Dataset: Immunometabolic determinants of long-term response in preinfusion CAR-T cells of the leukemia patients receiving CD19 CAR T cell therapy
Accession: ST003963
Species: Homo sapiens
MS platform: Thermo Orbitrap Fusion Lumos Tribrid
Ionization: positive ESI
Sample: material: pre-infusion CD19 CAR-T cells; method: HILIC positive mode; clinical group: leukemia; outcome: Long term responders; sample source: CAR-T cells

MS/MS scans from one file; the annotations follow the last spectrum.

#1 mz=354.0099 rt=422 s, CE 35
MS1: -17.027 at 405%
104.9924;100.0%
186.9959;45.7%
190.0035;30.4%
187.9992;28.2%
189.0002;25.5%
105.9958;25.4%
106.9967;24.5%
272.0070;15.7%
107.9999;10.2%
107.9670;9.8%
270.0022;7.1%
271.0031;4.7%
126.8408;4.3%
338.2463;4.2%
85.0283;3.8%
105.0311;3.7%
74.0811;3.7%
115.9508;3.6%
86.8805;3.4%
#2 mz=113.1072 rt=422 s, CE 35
113.1074;100.0% C6H13N2+ precursor
84.0808;4.2% C5H10N+
70.0651;2.7% C4H8N+
56.0494;2.6% C3H6N+
69.0447;2.1%
84.0682;1.4%
58.0650;1.3% C3H8N+
71.0605;0.6%
#3 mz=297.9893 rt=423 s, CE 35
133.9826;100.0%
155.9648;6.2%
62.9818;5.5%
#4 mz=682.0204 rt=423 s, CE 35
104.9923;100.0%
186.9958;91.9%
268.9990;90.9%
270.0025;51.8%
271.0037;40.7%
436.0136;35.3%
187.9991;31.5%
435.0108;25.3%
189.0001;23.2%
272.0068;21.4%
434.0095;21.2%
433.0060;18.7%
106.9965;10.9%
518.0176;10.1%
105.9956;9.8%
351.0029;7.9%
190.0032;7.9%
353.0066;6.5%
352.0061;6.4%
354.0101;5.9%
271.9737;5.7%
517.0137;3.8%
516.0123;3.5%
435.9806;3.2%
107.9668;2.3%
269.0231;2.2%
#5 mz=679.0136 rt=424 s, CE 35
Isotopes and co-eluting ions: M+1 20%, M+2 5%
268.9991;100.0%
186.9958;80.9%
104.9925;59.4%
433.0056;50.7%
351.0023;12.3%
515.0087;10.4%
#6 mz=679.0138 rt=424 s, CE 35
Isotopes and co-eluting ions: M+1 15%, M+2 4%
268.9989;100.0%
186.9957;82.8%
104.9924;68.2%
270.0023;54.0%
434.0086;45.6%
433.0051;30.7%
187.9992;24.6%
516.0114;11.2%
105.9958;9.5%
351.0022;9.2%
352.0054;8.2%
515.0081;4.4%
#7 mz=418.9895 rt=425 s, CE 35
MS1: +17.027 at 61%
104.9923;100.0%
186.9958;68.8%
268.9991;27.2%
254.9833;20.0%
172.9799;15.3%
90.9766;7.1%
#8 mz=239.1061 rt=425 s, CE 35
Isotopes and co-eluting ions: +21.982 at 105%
239.1065;100.0% C8H19N2O4S+ precursor
131.1179;23.0% C6H15N2O+ (piece *N1CCN(CCO)CC1)
88.0757;10.0% C4H10NO+
152.0377;8.7% C4H10NO3S+
70.0650;6.3% C4H8N+
112.0995;4.9%
128.0944;3.5%
99.0917;3.3% C5H11N2+
192.0567;2.9%
84.0807;2.9% C5H10N+
97.0759;2.0% C5H9N2+
143.1180;1.9% C7H15N2O+ (piece *CN1CCN(CCO)CC1)
113.1072;1.4%
100.0756;1.3% C5H10NO+
221.0959;1.2% C8H17N2O3S+
237.0910;1.1%
164.0377;1.1% C5H10NO3S+
56.0494;0.9%
120.0113;0.8%
195.0807;0.8% C6H15N2O3S+
141.1387;0.7%
108.9956;0.7%
#9 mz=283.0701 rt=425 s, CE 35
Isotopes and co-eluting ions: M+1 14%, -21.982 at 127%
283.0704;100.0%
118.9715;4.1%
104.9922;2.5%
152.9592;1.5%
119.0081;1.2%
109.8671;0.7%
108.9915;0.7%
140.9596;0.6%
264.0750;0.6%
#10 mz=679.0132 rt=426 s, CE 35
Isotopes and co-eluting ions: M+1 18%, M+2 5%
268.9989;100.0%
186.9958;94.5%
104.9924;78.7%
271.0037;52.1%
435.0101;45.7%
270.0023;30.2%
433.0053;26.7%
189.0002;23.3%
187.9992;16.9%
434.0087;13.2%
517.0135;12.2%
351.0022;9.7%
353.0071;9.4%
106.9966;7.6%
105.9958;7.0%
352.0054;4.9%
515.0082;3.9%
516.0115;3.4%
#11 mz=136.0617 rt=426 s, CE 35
136.0618;100.0% C5H6N5+ precursor
119.0352;20.3% C5H3N4+
94.0399;3.4% C4H4N3+
92.0242;3.3% C4H2N3+
109.0508;1.1% C4H5N4+
67.0290;1.1% C3H3N2+
112.0504;0.6%
#12 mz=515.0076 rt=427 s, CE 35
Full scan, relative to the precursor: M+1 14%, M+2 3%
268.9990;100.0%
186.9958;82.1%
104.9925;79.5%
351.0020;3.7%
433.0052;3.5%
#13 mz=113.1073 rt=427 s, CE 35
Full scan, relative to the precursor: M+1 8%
113.1073;100.0% C6H13N2+ precursor
84.0807;4.4% C5H10N+
56.0495;3.0% C3H6N+
69.0446;2.9%
70.0651;2.4% C4H8N+
58.0651;1.2% C3H8N+
84.0682;0.9%
68.0495;0.7%
71.0602;0.6%
85.0760;0.5%
#14 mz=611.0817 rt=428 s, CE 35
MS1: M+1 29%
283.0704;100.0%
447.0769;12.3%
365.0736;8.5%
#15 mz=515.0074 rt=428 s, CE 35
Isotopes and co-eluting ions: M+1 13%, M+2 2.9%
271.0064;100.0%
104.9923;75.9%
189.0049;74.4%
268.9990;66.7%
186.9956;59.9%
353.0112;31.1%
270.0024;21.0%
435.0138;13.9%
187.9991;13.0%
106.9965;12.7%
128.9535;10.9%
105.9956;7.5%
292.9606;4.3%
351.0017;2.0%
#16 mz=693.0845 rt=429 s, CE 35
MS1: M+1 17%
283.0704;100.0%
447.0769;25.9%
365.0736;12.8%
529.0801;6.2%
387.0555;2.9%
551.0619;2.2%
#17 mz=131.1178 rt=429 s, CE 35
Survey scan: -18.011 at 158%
131.1180;100.0% C6H15N2O+ precursor
88.0757;17.3% C4H10NO+
70.0651;12.1% C4H8N+
84.0808;4.5% C5H10N+
56.0494;3.5% C3H6N+
129.1023;3.2%
113.1073;3.0% C6H13N2+
86.0600;2.4%
84.0683;1.9%
87.0916;1.8%
58.0651;1.8% C3H8N+
72.0444;1.7%
85.0761;1.6%
72.0807;1.4%
113.0709;1.1%
114.0551;0.9%
74.0964;0.9%
58.0731;0.9%
68.0145;0.6%
60.0657;0.6%
#18 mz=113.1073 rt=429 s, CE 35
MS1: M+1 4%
87.0917;100.0% C4H11N2+
70.0650;7.1% C4H8N+
71.0603;4.6% C3H7N2+
98.0600;3.9%
97.0760;2.7%
58.0651;2.4%
85.0760;2.4%
70.0287;2.1%
#19 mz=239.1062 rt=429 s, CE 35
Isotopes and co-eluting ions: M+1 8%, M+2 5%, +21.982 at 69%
239.1066;100.0% C8H19N2O4S+ precursor
131.1181;22.1% C6H15N2O+ (piece *N1CCN(CCO)CC1)
88.0758;9.3% C4H10NO+
152.0379;8.1% C4H10NO3S+
70.0652;6.3% C4H8N+
112.0997;4.7%
128.0947;4.0%
84.0809;3.2% C5H10N+
99.0918;3.2% C5H11N2+
143.1182;2.7% C7H15N2O+ (piece *CN1CCN(CCO)CC1)
192.0568;2.5%
97.0762;2.1% C5H9N2+
164.0379;1.4% C5H10NO3S+
100.0759;1.4% C5H10NO+
221.0960;1.0% C8H17N2O3S+
120.0116;0.9%
237.0912;0.8%
113.1074;0.8%
195.0802;0.7% C6H15N2O3S+
56.0496;0.7%
#20 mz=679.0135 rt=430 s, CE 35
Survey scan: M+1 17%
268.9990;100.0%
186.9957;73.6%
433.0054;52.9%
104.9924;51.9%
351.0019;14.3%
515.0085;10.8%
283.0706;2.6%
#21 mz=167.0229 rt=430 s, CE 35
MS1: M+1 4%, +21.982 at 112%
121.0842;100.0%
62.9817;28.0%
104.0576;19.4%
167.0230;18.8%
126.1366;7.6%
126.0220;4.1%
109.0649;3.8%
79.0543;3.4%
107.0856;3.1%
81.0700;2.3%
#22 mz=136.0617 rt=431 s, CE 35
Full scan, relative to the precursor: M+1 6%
136.0617;100.0% C5H6N5+ precursor
119.0352;22.6% C5H3N4+
94.0399;3.7% C4H4N3+
92.0242;2.6% C4H2N3+
67.0290;1.2% C3H3N2+
109.0508;1.1% C4H5N4+

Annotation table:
1 (354.0099): No confident match or formula.
2 (113.1072): [M+H]+ of 1,4-Diazabicyclo[2.2.2]octane (C6H12N2); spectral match. C1CN2CCN1CC2
3 (297.9893): Not annotated.
4 (682.0204): Unassigned.
5 (679.0136): Unassigned.
6 (679.0138): Unassigned.
7 (418.9895): Not annotated.
8 (239.1061): Neutral formula C8H18N2O4S ([M+H]+); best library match 4-(2-Hydroxyethyl)-1-piperazineethanesulfonic acid, SMILES O=S(=O)(O)CCN1CCN(CCO)CC1.
9 (283.0701): No confident match or formula.
10 (679.0132): Unknown.
11 (136.0617): Neutral formula C5H5N5 ([M+H]+); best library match Adenine, SMILES c12ncnc(N)c1nc[nH]2.
12 (515.0076): Not annotated.
13 (113.1073): [M+H]+ of C6H12N2. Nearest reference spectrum 1,4-Diazabicyclo[2.2.2]octane, C1CN2CCN1CC2; the fit is partial, so an isomer is as likely.
14 (611.0817): Not annotated.
15 (515.0074): No confident match or formula.
16 (693.0845): No annotation.
17 (131.1178): Formula C6H14N2O, ion [M+H]+. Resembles 1-Piperazineethanol (OCCN1CCNCC1) but not peak for peak; possibly an isomer. Possibly an in-source product of 19.
18 (113.1073): The ion is C6H13N2+.
19 (239.1062): C8H18N2O4S, seen as [M+H]+. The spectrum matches 4-(2-Hydroxyethyl)-1-piperazineethanesulfonic acid, C(O)CN1CCN(CCS(=O)(=O)O)CC1 (MSI level 2).
20 (679.0135): Unknown.
21 (167.0229): Unassigned.
22 (136.0617): Putatively Adenine (C5H5N5, [M+H]+): Nc1ncnc2[nH]cnc12
